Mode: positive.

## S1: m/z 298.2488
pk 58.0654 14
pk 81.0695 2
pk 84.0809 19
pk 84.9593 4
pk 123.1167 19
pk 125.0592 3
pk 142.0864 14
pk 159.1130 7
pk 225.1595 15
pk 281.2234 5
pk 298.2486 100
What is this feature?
Ion C16H32N3O2+, likely [M+H]+ of C16H31N3O2; structure open. Elutes at 4.5 min.
Annotated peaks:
- m/z 58.0654 C3H8N+
- m/z 81.0695 C6H9+
- m/z 84.0809 C5H10N+
- m/z 123.1167 C9H15+
- m/z 125.0592 C7H9O2+
- m/z 142.0864 C7H12NO2+
- m/z 159.1130 C7H15N2O2+
- m/z 225.1595 C12H21N2O2+
- m/z 298.2486 C16H32N3O2+ (precursor)
Candidates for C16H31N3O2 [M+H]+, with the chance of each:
- CC1(C)CC(NC(=O)CCCCCC(N)=O)CC(C)(C)N1 (in silico): 0.16
- something else: 0.84

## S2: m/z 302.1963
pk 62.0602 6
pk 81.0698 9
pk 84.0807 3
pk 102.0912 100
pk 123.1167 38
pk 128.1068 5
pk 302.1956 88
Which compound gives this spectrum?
Ion formula C15H28NO5+; adduct and structure open. Elutes at 4.6 min.
Annotated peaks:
- m/z 62.0602 C2H8NO+
- m/z 81.0698 C6H9+
- m/z 102.0912 C5H12NO+
- m/z 123.1167 C9H15+
- m/z 128.1068 C7H14NO+
- m/z 302.1956 C15H28NO5+ (precursor)

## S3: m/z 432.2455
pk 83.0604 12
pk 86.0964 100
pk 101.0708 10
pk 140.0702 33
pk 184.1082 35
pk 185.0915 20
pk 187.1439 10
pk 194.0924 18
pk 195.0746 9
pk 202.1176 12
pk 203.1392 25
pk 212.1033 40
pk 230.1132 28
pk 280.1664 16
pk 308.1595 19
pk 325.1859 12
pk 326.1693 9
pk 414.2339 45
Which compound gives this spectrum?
Ion C18H34N5O7+, likely [M+H]+ of C18H33N5O7; structure open. Elutes at 4.6 min.
Annotated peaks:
- m/z 83.0604 C4H7N2+
- m/z 86.0964 C5H12N+
- m/z 101.0708 C4H9N2O+
- m/z 140.0702 C7H10NO2+
- m/z 184.1082 C8H14N3O2+
- m/z 185.0915 C8H13N2O3+
- m/z 187.1439 C9H19N2O2+
- m/z 194.0924 C9H12N3O2+
- m/z 202.1176 C8H16N3O3+
- m/z 203.1392 C9H19N2O3+
- m/z 212.1033 C9H14N3O3+
- m/z 230.1132 C9H16N3O4+
- m/z 308.1595 C15H22N3O4+
- m/z 325.1859 C15H25N4O4+
- m/z 414.2339 C18H32N5O6+
Candidates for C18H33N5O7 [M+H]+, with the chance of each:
- CC(C)CC(NC(=O)C(NC(=O)C(N)CCC(N)=O)C(C)O)C(=O)NC(C)C(=O)O (in silico): 0.13
- something else: 0.87

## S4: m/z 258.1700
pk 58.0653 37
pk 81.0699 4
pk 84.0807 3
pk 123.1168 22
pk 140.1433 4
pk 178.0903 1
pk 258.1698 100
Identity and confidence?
Ion C13H24NO4+, likely [M+H]+ of C13H23NO4; structure open. Elutes at 4.6 min.
Annotated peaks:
- m/z 58.0653 C3H8N+
- m/z 81.0699 C6H9+
- m/z 84.0807 C5H10N+
- m/z 123.1168 C9H15+
- m/z 140.1433 C9H18N+
- m/z 258.1698 C13H24NO4+ (precursor)
Candidates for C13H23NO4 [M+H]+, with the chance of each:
- 4-oxo-4-(2,2,6,6-tetramethylpiperidin-4-yl)oxybutanoic acid, CC1(C)CC(OC(=O)CCC(=O)O)CC(C)(C)N1: 0.39
- COC(=O)CC(=O)OC1CC(C)(C)NC(C)(C)C1: 0.07
- something else: 0.54

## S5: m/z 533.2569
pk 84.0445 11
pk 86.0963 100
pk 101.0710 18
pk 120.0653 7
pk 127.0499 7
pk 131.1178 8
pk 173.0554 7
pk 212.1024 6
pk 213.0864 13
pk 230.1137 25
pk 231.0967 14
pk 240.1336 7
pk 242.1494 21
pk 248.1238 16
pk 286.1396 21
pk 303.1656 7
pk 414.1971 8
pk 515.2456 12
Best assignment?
Ion C21H37N6O10+, likely [M+H]+ of C21H36N6O10; structure open. Likely class: Carboxylic acids and derivatives. Elutes at 4.6 min.
Annotated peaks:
- m/z 84.0445 C4H6NO+
- m/z 86.0963 C5H12N+
- m/z 101.0710 C4H9N2O+
- m/z 120.0653 C4H10NO3+
- m/z 127.0499 C5H7N2O2+
- m/z 131.1178 C6H15N2O+
- m/z 173.0554 C6H9N2O4+
- m/z 212.1024 C9H14N3O3+
- m/z 213.0864 C9H13N2O4+
- m/z 230.1137 C9H16N3O4+
- m/z 231.0967 C9H15N2O5+
- m/z 240.1336 C11H18N3O3+
- m/z 242.1494 C11H20N3O3+
- m/z 248.1238 C9H18N3O5+
- m/z 286.1396 C12H20N3O5+
- m/z 303.1656 C12H23N4O5+
- m/z 414.1971 C17H28N5O7+
- m/z 515.2456 C21H35N6O9+
Candidates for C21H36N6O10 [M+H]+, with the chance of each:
- CC(C)CC(NC(=O)C(CC(=O)O)NC(=O)CN)C(=O)NC(CCC(N)=O)C(=O)NC(C(=O)O)C(C)O (in silico): 0.11
- something else: 0.89

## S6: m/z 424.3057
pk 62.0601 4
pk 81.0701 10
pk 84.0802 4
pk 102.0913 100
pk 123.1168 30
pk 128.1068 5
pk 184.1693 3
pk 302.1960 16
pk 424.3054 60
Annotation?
Ion formula C24H42NO5+; adduct and structure open. Elutes at 4.6 min.
Annotated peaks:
- m/z 81.0701 C6H9+
- m/z 102.0913 C5H12NO+
- m/z 123.1168 C9H15+
- m/z 128.1068 C7H14NO+
- m/z 302.1960 C15H28NO5+
- m/z 424.3054 C24H42NO5+ (precursor)

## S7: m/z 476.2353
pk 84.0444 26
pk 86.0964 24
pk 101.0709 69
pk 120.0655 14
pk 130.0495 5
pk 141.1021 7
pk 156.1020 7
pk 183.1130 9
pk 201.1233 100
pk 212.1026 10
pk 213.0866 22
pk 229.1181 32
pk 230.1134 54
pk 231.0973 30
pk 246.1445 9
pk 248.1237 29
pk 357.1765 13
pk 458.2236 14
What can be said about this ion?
Ion C19H34N5O9+, likely [M+H]+ of C19H33N5O9; structure open. Likely class: Polypeptides. Elutes at 4.6 min.
Annotated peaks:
- m/z 84.0444 C4H6NO+
- m/z 86.0964 C5H12N+
- m/z 101.0709 C4H9N2O+
- m/z 120.0655 C4H10NO3+
- m/z 130.0495 C5H8NO3+
- m/z 141.1021 C7H13N2O+
- m/z 156.1020 C8H14NO2+
- m/z 183.1130 C9H15N2O2+
- m/z 201.1233 C9H17N2O3+
- m/z 212.1026 C9H14N3O3+
- m/z 213.0866 C9H13N2O4+
- m/z 229.1181 C10H17N2O4+
- m/z 230.1134 C9H16N3O4+
- m/z 231.0973 C9H15N2O5+
- m/z 246.1445 C10H20N3O4+
- m/z 248.1237 C9H18N3O5+
- m/z 357.1765 C15H25N4O6+
- m/z 458.2236 C19H32N5O8+

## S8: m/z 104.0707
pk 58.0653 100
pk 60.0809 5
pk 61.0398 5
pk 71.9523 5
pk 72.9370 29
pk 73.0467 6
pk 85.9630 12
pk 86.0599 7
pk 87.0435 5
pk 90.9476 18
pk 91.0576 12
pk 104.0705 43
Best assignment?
Ion C4H10NO2+, likely [M+H]+ of C4H9NO2; structure open. Elutes at 4.6 min.
Annotated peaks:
- m/z 58.0653 C3H8N+
- m/z 60.0809 C3H10N+
- m/z 86.0599 C4H8NO+
- m/z 87.0435 C4H7O2+
- m/z 104.0705 C4H10NO2+ (precursor)
Candidates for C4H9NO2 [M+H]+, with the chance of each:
- 2-aminobutyric acid, CCC(N)C(=O)O: 0.34
- Dimethylglycine, CN(C)CC(=O)O: 0.06
- 2-hydroxy-N,N-dimethylacetamide, CN(C)C(=O)CO: 0.04
- something else: 0.56

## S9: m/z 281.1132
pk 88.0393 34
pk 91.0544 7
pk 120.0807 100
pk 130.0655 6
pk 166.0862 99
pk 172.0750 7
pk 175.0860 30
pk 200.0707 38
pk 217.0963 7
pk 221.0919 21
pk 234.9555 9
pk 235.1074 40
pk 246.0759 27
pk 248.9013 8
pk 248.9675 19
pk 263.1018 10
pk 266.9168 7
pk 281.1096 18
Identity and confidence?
Asp-Phe, C13H16N2O5, [M+H]+, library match (level 2). SMILES NC(CC(=O)O)C(=O)NC(Cc1ccccc1)C(=O)O Stereochemistry is not determined. Elutes at 4.7 min.
Annotated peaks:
- m/z 88.0393 C3H6NO2+
- m/z 91.0544 C7H7+ benzyl/tropylium
- m/z 120.0807 C8H10N+ phenylalanine immonium
- m/z 130.0655 C9H8N+
- m/z 166.0862 C9H12NO2+ from *NC(Cc1ccccc1)C(=O)O
- m/z 172.0750 C11H10NO+
- m/z 175.0860 C10H11N2O+
- m/z 200.0707 C12H10NO2+
- m/z 217.0963 C12H13N2O2+
- m/z 221.0919 C11H13N2O3+ from *C(N)C(=O)NC(Cc1ccccc1)C(=O)O
- m/z 235.1074 C12H15N2O3+
- m/z 246.0759 C13H12NO4+
- m/z 263.1018 C13H15N2O4+
- m/z 281.1096 C13H17N2O5+ (precursor)

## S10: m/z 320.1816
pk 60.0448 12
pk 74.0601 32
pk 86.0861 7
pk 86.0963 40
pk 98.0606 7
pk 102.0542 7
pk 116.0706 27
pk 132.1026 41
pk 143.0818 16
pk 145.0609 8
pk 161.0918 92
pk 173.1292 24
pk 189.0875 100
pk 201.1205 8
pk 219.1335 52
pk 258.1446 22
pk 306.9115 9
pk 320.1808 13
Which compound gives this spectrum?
Ion C13H26N3O6+, likely [M+H]+ of C13H25N3O6; structure open. Likely class: Polypeptides. Elutes at 4.7 min.
Annotated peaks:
- m/z 60.0448 C2H6NO+
- m/z 74.0601 C3H8NO+
- m/z 86.0963 C5H12N+
- m/z 98.0606 C5H8NO+
- m/z 102.0542 C4H8NO2+
- m/z 116.0706 C5H10NO2+
- m/z 132.1026 C6H14NO2+
- m/z 143.0818 C6H11N2O2+
- m/z 145.0609 C5H9N2O3+
- m/z 161.0918 C6H13N2O3+
- m/z 173.1292 C8H17N2O2+
- m/z 189.0875 C7H13N2O4+
- m/z 219.1335 C9H19N2O4+
- m/z 258.1446 C11H20N3O4+
- m/z 320.1808 C13H26N3O6+ (precursor)

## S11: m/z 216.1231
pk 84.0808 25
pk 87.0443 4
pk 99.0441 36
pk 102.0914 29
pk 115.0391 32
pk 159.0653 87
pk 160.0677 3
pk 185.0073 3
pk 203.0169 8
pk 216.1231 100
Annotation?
Ion formula C10H18NO4+; adduct and structure open. Elutes at 4.8 min.
Annotated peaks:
- m/z 84.0808 C5H10N+
- m/z 87.0443 C4H7O2+
- m/z 99.0441 C5H7O2+
- m/z 102.0914 C5H12NO+
- m/z 115.0391 C5H7O3+
- m/z 159.0653 C7H11O4+
- m/z 216.1231 C10H18NO4+ (precursor)

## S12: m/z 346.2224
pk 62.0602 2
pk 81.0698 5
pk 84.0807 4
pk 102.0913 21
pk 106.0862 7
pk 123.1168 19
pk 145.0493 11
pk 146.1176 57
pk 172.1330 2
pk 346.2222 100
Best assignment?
Ion formula C17H32NO6+; adduct and structure open. Elutes at 4.9 min.
Annotated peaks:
- m/z 81.0698 C6H9+
- m/z 84.0807 C5H10N+
- m/z 102.0913 C5H12NO+
- m/z 106.0862 C4H12NO2+
- m/z 123.1168 C9H15+
- m/z 145.0493 C6H9O4+
- m/z 146.1176 C7H16NO2+
- m/z 172.1330 C9H18NO2+
- m/z 346.2222 C17H32NO6+ (precursor)

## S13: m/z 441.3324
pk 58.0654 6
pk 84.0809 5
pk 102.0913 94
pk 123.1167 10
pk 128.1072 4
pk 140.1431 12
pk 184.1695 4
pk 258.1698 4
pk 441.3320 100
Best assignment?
Ion formula C24H45N2O5+; adduct and structure open. Likely class: Piperidines. Elutes at 4.9 min.
Annotated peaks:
- m/z 58.0654 C3H8N+
- m/z 84.0809 C5H10N+
- m/z 102.0913 C5H12NO+
- m/z 123.1167 C9H15+
- m/z 128.1072 C7H14NO+
- m/z 140.1431 C9H18N+
- m/z 184.1695 C11H22NO+
- m/z 258.1698 C13H24NO4+
- m/z 441.3320 C24H45N2O5+ (precursor)

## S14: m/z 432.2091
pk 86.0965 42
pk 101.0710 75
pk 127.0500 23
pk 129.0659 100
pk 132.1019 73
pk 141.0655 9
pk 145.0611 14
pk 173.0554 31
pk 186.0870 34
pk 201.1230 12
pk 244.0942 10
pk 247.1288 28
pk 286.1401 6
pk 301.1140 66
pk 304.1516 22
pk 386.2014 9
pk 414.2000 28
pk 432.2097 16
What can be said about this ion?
Ion C17H30N5O8+, likely [M+H]+ of C17H29N5O8; structure open. Elutes at 4.9 min.
Annotated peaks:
- m/z 86.0965 C5H12N+
- m/z 101.0710 C4H9N2O+
- m/z 127.0500 C5H7N2O2+
- m/z 129.0659 C5H9N2O2+
- m/z 132.1019 C6H14NO2+
- m/z 141.0655 C6H9N2O2+
- m/z 145.0611 C5H9N2O3+
- m/z 173.0554 C6H9N2O4+
- m/z 186.0870 C7H12N3O3+
- m/z 201.1230 C9H17N2O3+
- m/z 247.1288 C10H19N2O5+
- m/z 286.1401 C12H20N3O5+
- m/z 301.1140 C11H17N4O6+
- m/z 432.2097 C17H30N5O8+ (precursor)

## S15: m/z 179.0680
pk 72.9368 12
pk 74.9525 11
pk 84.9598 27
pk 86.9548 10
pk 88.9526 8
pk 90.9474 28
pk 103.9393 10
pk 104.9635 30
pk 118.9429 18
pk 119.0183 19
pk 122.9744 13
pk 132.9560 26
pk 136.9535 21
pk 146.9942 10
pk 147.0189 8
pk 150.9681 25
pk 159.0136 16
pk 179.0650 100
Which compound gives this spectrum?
Unassigned. Elutes at 4.9 min.

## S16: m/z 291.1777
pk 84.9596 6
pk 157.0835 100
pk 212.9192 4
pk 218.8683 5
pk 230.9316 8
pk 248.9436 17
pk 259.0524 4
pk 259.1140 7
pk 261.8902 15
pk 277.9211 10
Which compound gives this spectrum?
Ion formula C12H28NaO6+; adduct and structure open. Elutes at 5.0 min.
Annotated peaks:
- m/z 157.0835 C6H14NaO3+

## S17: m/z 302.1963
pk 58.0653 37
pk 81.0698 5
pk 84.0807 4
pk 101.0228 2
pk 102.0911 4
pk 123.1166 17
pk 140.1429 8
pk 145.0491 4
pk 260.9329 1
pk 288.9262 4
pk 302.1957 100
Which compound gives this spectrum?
Ion C15H28NO5+, likely [M+H]+ of C15H27NO5; structure open. Likely class: Fatty Acyls. Elutes at 5.0 min.
Annotated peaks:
- m/z 58.0653 C3H8N+
- m/z 81.0698 C6H9+
- m/z 84.0807 C5H10N+
- m/z 101.0228 C4H5O3+
- m/z 102.0911 C5H12NO+
- m/z 123.1166 C9H15+
- m/z 140.1429 C9H18N+
- m/z 145.0491 C6H9O4+
- m/z 302.1957 C15H28NO5+ (precursor)
Candidates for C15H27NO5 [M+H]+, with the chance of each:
- CC1(C)CC(OC(=O)CCC(=O)OCCO)CC(C)(C)N1: 0.45
- CC1(C)CC(OCCOC(=O)CCC(=O)O)CC(C)(C)N1 (in silico): 0.03
- something else: 0.52

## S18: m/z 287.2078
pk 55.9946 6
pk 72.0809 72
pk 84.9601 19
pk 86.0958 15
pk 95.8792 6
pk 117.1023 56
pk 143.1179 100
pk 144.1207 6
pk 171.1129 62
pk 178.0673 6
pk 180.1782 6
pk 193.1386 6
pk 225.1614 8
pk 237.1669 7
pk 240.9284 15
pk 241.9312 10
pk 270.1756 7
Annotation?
Ion C13H27N4O3+, likely [M+H]+ of C13H26N4O3; structure open. Likely class: Carboxylic acids and derivatives. Elutes at 5.0 min.
Annotated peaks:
- m/z 72.0809 C4H10N+
- m/z 86.0958 C5H12N+
- m/z 117.1023 C5H13N2O+
- m/z 143.1179 C7H15N2O+
- m/z 171.1129 C8H15N2O2+
Candidates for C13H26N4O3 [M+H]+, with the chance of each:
- CC(C)CC(NC(=O)CN)C(=O)NC(C(N)=O)C(C)C (in silico): 0.05
- CCC(C)C(NC(=O)CN)C(=O)NC(C(N)=O)C(C)C (in silico): 0.05
- something else: 0.90

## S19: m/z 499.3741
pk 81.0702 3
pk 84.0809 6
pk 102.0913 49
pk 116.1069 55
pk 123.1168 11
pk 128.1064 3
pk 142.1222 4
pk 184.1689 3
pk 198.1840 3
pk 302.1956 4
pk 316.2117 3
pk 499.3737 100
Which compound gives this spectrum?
Ion C27H51N2O6+, likely [M+H]+ of C27H50N2O6; structure open. Elutes at 5.1 min.
Annotated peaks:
- m/z 81.0702 C6H9+
- m/z 84.0809 C5H10N+
- m/z 102.0913 C5H12NO+
- m/z 116.1069 C6H14NO+
- m/z 123.1168 C9H15+
- m/z 128.1064 C7H14NO+
- m/z 142.1222 C8H16NO+
- m/z 184.1689 C11H22NO+
- m/z 302.1956 C15H28NO5+
- m/z 316.2117 C16H30NO5+
- m/z 499.3737 C27H51N2O6+ (precursor)

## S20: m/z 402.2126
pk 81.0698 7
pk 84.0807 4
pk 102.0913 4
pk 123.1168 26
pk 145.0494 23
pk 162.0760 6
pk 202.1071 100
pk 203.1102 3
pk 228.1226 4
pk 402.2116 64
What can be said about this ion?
Ion formula C19H32NO8+; adduct and structure open. Elutes at 5.1 min.
Annotated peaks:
- m/z 81.0698 C6H9+
- m/z 84.0807 C5H10N+
- m/z 123.1168 C9H15+
- m/z 145.0494 C6H9O4+
- m/z 162.0760 C6H12NO4+
- m/z 202.1071 C9H16NO4+
- m/z 228.1226 C11H18NO4+
- m/z 402.2116 C19H32NO8+ (precursor)

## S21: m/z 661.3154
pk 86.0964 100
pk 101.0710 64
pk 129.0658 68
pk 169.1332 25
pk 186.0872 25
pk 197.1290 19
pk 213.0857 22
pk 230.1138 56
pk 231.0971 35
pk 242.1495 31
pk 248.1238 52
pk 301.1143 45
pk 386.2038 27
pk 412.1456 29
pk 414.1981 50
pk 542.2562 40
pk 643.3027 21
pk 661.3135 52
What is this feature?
Ion C26H45N8O12+, likely [M+H]+ of C26H44N8O12; structure open. Elutes at 5.1 min.
Annotated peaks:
- m/z 86.0964 C5H12N+
- m/z 101.0710 C4H9N2O+
- m/z 129.0658 C5H9N2O2+
- m/z 169.1332 C9H17N2O+
- m/z 186.0872 C7H12N3O3+
- m/z 197.1290 C10H17N2O2+
- m/z 213.0857 C7H11N5O3+•
- m/z 231.0971 C9H15N2O5+
- m/z 242.1495 C11H20N3O3+
- m/z 248.1238 C9H18N3O5+
- m/z 386.2038 C16H28N5O6+
- m/z 414.1981 C17H28N5O7+
- m/z 542.2562 C22H36N7O9+
- m/z 643.3027 C26H43N8O11+
- m/z 661.3135 C26H45N8O12+ (precursor)

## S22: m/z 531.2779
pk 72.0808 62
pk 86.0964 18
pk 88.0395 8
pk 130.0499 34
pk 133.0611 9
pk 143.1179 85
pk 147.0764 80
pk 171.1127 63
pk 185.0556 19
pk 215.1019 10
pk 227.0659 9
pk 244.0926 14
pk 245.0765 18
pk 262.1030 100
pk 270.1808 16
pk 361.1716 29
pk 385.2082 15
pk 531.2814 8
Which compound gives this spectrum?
Ion C22H39N6O9+, likely [M+H]+ of C22H38N6O9; structure open. Likely class: Carboxylic acids and derivatives. Elutes at 5.2 min.
Annotated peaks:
- m/z 72.0808 C4H10N+
- m/z 86.0964 C5H12N+
- m/z 88.0395 C3H6NO2+
- m/z 130.0499 C5H8NO3+
- m/z 133.0611 C4H9N2O3+
- m/z 143.1179 C7H15N2O+
- m/z 147.0764 C5H11N2O3+
- m/z 171.1127 C8H15N2O2+
- m/z 185.0556 C7H9N2O4+
- m/z 215.1019 C9H15N2O4+
- m/z 227.0659 C9H11N2O5+
- m/z 244.0926 C9H14N3O5+
- m/z 245.0765 C9H13N2O6+
- m/z 262.1030 C9H16N3O6+
- m/z 270.1808 C13H24N3O3+
- m/z 361.1716 C14H25N4O7+
- m/z 385.2082 C17H29N4O6+
- m/z 531.2814 C22H39N6O9+ (precursor)

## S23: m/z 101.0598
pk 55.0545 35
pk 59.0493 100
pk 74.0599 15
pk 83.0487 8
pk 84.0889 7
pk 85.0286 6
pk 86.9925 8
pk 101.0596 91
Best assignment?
Ion formula C5H9O2+; adduct and structure open. Elutes at 5.2 min.
Annotated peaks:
- m/z 55.0545 C4H7+
- m/z 59.0493 C3H7O+
- m/z 83.0487 C5H7O+
- m/z 85.0286 C4H5O2+
- m/z 101.0596 C5H9O2+ (precursor)

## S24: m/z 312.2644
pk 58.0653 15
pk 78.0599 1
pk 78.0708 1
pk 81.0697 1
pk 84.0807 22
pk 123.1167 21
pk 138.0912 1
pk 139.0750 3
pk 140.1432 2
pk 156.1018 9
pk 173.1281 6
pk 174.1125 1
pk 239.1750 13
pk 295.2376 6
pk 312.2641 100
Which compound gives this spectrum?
Ion C17H34N3O2+, likely [M+H]+ of C17H33N3O2; structure open. Likely class: Fatty Acyls. Elutes at 5.3 min.
Annotated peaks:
- m/z 58.0653 C3H8N+
- m/z 81.0697 C6H9+
- m/z 84.0807 C5H10N+
- m/z 123.1167 C9H15+
- m/z 139.0750 C8H11O2+
- m/z 140.1432 C9H18N+
- m/z 156.1018 C8H14NO2+
- m/z 173.1281 C8H17N2O2+
- m/z 239.1750 C13H23N2O2+
- m/z 295.2376 C17H31N2O2+
- m/z 312.2641 C17H34N3O2+ (precursor)
Candidates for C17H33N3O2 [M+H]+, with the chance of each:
- CC1(C)CC(NC(=O)CCCCCCC(N)=O)CC(C)(C)N1 (in silico): 0.19
- something else: 0.81

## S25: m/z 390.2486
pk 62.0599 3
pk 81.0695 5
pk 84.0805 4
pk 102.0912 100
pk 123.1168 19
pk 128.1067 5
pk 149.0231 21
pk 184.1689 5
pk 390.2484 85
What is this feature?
Tentative composition C19H36NO7+. Elutes at 5.3 min.
Annotated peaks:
- m/z 81.0695 C6H9+
- m/z 102.0912 C5H12NO+
- m/z 123.1168 C9H15+
- m/z 128.1067 C7H14NO+
- m/z 149.0231 C8H5O3+
- m/z 184.1689 C11H22NO+
- m/z 390.2484 C19H36NO7+ (precursor)

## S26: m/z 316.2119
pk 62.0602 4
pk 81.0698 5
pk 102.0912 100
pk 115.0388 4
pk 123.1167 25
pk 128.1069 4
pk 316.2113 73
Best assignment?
Ion C16H30NO5+, likely [M+H]+ of C16H29NO5; structure open. Likely class: Fatty Acyls. Elutes at 5.3 min.
Annotated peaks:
- m/z 62.0602 C2H8NO+
- m/z 81.0698 C6H9+
- m/z 102.0912 C5H12NO+
- m/z 115.0388 C5H7O3+
- m/z 123.1167 C9H15+
- m/z 128.1069 C7H14NO+
- m/z 316.2113 C16H30NO5+ (precursor)
Candidates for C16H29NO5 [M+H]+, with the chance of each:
- COC(=O)CCC(=O)OCCN1C(C)(C)CC(O)CC1(C)C: 0.11
- CC1(C)CC(OC(=O)CCCC(=O)O)CC(C)(C)N1CCO (in silico): 0.03
- COC(=O)CCC(=O)OC1CC(C)(C)N(CCO)C(C)(C)C1 (in silico): 0.03
- something else: 0.83

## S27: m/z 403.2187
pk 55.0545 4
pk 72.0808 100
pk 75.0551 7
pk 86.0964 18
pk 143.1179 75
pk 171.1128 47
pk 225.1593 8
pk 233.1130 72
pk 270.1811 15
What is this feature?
Ion C17H31N4O7+, likely [M+H]+ of C17H30N4O7; structure open. Elutes at 5.5 min.
Annotated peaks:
- m/z 72.0808 C4H10N+
- m/z 75.0551 C2H7N2O+
- m/z 86.0964 C5H12N+
- m/z 143.1179 C7H15N2O+
- m/z 171.1128 C8H15N2O2+
- m/z 225.1593 C12H21N2O2+
- m/z 233.1130 C9H17N2O5+
- m/z 270.1811 C13H24N3O3+
Candidates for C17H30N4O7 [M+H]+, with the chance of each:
- CC(C)CC(NC(=O)CN)C(=O)NC(C(=O)NC(CC(=O)O)C(=O)O)C(C)C (in silico): 0.07
- CCC(C)C(NC(=O)CN)C(=O)NC(C(=O)NC(CC(=O)O)C(=O)O)C(C)C (in silico): 0.04
- something else: 0.89

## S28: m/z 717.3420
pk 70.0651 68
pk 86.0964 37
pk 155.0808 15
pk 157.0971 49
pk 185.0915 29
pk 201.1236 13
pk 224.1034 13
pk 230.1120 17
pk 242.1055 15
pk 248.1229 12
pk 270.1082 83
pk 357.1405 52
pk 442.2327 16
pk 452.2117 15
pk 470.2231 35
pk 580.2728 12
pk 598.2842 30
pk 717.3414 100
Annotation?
Ion C29H49N8O13+, likely [M+H]+ of C29H48N8O13; structure open. Elutes at 5.5 min.
Annotated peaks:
- m/z 70.0651 C4H8N+
- m/z 86.0964 C5H12N+
- m/z 155.0808 C7H11N2O2+
- m/z 157.0971 C7H13N2O2+
- m/z 185.0915 C8H13N2O3+
- m/z 201.1236 C9H17N2O3+
- m/z 224.1034 C10H14N3O3+
- m/z 230.1120 C7H14N6O3+•
- m/z 242.1055 C14H14N2O2+•
- m/z 270.1082 C11H16N3O5+
- m/z 442.2327 C24H32N3O5+
- m/z 452.2117 C19H34NO11+
- m/z 580.2728 C25H38N7O9+
- m/z 717.3414 C29H49N8O13+ (precursor)

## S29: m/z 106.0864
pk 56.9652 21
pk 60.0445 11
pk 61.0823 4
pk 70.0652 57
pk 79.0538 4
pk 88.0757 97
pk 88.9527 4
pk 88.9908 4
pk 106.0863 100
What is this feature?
Best structure, with high confidence: Diethanolamine, OCCNCCO (C4H11NO2, [M+H]+). Likely class: Organonitrogen compounds. Elutes at 5.5 min.
Annotated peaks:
- m/z 60.0445 C2H6NO+
- m/z 70.0652 C4H8N+
- m/z 88.0757 C4H10NO+
- m/z 106.0863 C4H12NO2+ (precursor)
Candidates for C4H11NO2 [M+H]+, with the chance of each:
- Diethanolamine, OCCNCCO: 0.90
- something else: 0.10

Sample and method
Sample origin: Mus musculus
Mass spectrometer: Q Exactive HF
Study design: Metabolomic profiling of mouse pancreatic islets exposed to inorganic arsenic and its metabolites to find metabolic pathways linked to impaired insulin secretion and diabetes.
Material: pancreatic islets
Dataset: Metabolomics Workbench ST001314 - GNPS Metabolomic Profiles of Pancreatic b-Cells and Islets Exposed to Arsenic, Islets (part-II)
Tags: GNPS, Metabolomics, Metabolomics Workbench
MassIVE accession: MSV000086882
